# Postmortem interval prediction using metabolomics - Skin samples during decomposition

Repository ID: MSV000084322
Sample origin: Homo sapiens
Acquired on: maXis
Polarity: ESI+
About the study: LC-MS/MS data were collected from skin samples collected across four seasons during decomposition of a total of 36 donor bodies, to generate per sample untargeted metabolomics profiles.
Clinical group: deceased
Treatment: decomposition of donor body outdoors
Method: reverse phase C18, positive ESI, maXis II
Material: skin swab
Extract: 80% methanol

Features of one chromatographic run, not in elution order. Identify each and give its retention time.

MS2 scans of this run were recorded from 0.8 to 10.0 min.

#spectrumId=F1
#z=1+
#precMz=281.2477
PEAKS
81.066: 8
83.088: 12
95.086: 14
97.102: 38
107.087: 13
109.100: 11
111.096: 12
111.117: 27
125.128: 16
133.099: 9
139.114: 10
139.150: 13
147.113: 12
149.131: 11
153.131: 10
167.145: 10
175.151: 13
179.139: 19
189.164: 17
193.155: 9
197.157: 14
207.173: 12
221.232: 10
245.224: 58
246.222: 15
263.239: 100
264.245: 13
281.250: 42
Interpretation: The ion is C18H33O2+. Likely class: Fatty Acyls. Retention time: 6.1 min.
Annotated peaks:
  95.086: C7H11+ loss of C11H22O2
  97.102: C7H13+ loss of C11H20O2
  107.087: C8H11+ loss of C10H22O2
  109.100: C8H13+ loss of C10H20O2
  111.117: C8H15+ loss of C10H18O2
  139.150: C10H19+ loss of C8H14O2
  149.131: C11H17+ loss of C7H16O2
  167.145: C11H19O+ loss of C7H14O
  207.173: C14H23O+ loss of C4H10O
  245.224: C18H29+ loss of 2 H2O
  263.239: C18H31O+ loss of H2O
  281.250: C18H33O2+ precursor

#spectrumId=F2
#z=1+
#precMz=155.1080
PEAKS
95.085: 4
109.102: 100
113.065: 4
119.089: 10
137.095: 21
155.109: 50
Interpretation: Likely formula C9H14O2 ([M+H]+, ion C9H15O2+). Retention time: 4.3 min.
Possible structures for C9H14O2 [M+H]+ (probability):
  2-nonen-4-olide, CCCCCC1C=CC(=O)O1 0.43
  2-butan-2-yl-2,3-dihydropyran-6-one, CCC(C)C1CC=CC(=O)O1 0.05
  2-butyl-3-methyl-2H-furan-5-one, CCCCC1OC(=O)C=C1C 0.03
  none of these 0.49
Annotated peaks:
  95.085: C7H11+ loss of C2H4O2
  109.102: C8H13+ loss of CH2O2
  137.095: C9H13O+ loss of H2O
  155.109: C9H15O2+ precursor

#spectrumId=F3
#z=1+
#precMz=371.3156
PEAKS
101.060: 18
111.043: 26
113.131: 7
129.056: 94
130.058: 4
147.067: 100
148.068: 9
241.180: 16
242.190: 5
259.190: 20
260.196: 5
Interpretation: Tentative: Di(2-ethylhexyl) adipate (C22H42O4, [M+H]+), C(OC(=O)CCCCC(=O)OCC(CC)CCCC)C(CC)CCCC, or a close isomer. Retention time: 8.4 min.
Annotated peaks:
  101.060: C5H9O2+
  111.043: C6H7O2+
  129.056: C6H9O3+
  147.067: C6H11O4+
  241.180: C14H25O3+ loss of C8H18O
  259.190: C14H27O4+ loss of C8H16

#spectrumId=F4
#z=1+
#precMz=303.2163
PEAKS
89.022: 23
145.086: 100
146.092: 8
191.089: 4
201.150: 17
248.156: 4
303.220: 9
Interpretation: Likely formula C16H30O5 ([M+H]+, ion C16H31O5+). Retention time: 6.7 min.
Possible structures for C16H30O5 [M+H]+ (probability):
  dibutyl 2-butoxybutanedioate, CCCCOC(=O)CC(OCCCC)C(=O)OCCCC 0.50
  bis(2-methylpropyl) 2-(2-methylpropoxy)butanedioate, CC(C)COC(=O)CC(OCC(C)C)C(=O)OCC(C)C 0.15
  none of these 0.35
Annotated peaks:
  89.022: C3H5O3+
  145.086: C7H13O3+ loss of C9H18O2
  201.150: C11H21O3+ loss of C5H10O2
  303.220: C16H31O5+ precursor

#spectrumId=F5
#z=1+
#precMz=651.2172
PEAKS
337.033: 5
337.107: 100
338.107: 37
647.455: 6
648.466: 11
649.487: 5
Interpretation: The ion is C36H36NaO10+. Retention time: 7.6 min.

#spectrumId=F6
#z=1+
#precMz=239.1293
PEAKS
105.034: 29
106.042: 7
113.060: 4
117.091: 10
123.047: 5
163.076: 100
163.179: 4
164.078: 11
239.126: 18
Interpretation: Likely formula C13H18O4 ([M+H]+, ion C13H19O4+). Likely class: Benzene and substituted derivatives. Retention time: 4.3 min.
Possible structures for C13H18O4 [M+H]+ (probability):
  1-(2-hydroxypropoxy)propan-2-yl benzoate, CC(O)COCC(C)OC(=O)c1ccccc1 0.30
  3-(3-hydroxypropoxy)propyl benzoate, O=C(OCCCOCCCO)c1ccccc1 0.12
  2-(2-hydroxypropoxy)propyl benzoate, CC(O)COC(C)COC(=O)c1ccccc1 0.06
  1-(1-hydroxypropan-2-yloxy)propan-2-yl benzoate, CC(CO)OCC(C)OC(=O)c1ccccc1 0.06
  2-(1-hydroxypropan-2-yloxy)propyl benzoate, CC(CO)OC(C)COC(=O)c1ccccc1 0.03
  none of these 0.43
Annotated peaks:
  105.034: C7H5O+ loss of C6H14O3
  113.060: C6H9O2+ loss of C7H10O2
  117.091: C6H13O2+ loss of C7H6O2
  163.076: C10H11O2+ loss of C3H8O2
  239.126: C13H19O4+ precursor

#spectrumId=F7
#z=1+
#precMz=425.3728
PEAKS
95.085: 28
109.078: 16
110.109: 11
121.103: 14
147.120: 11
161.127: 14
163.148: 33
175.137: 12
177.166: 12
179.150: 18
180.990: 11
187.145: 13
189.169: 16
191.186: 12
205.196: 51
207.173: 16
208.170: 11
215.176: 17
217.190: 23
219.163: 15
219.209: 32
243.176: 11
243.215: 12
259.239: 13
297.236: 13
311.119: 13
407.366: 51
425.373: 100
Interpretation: C25H49N2O3+ fits the precursor and fragments; [M+H]+ of C25H48N2O3. Structure not assigned. Retention time: 8.2 min.
Annotated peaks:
  95.085: C7H11+
  109.078: C6H9N2+
  121.103: C9H13+
  161.127: C7H17N2O2+
  163.148: C12H19+
  187.145: C9H19N2O2+
  205.196: C15H25+
  207.173: C14H23O+
  208.170: C13H22NO+
  215.176: C11H23N2O2+
  217.190: C11H25N2O2+
  219.209: C16H27+
  259.239: C14H31N2O2+ loss of C11H18O
  407.366: C25H47N2O2+ loss of H2O
  425.373: C25H49N2O3+ precursor

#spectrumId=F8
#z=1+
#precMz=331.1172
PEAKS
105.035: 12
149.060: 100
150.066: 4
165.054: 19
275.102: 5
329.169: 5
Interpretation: Likely formula C18H18O6 ([M+H]+, ion C18H19O6+). Likely class: Benzene and substituted derivatives. Retention time: 5.6 min.
Possible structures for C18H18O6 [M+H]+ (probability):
  O=C(OCCOCCOC(=O)c1ccc(O)cc1)c1ccccc1 (in silico) 0.08
  O=C(OCCOCCOC(=O)c1ccccc1O)c1ccccc1 (in silico) 0.05
  none of these 0.87
Annotated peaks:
  105.035: C7H5O+
  149.060: C9H9O2+ loss of C9H10O4
  165.054: C9H9O3+ loss of C9H10O3

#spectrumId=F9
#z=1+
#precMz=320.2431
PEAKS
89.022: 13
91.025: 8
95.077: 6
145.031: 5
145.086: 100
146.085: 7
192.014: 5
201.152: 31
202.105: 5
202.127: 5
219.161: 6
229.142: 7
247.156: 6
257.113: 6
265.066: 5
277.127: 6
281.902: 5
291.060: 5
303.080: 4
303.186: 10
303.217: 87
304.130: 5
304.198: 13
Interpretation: The ion is C16H34NO5+. Retention time: 6.7 min.
Annotated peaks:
  89.022: C3H5O3+
  145.086: C7H13O3+ loss of C9H21NO2
  219.161: C11H23O4+ loss of C5H11NO
  247.156: C12H23O5+ loss of C4H11N
  303.217: C16H31O5+ loss of NH3
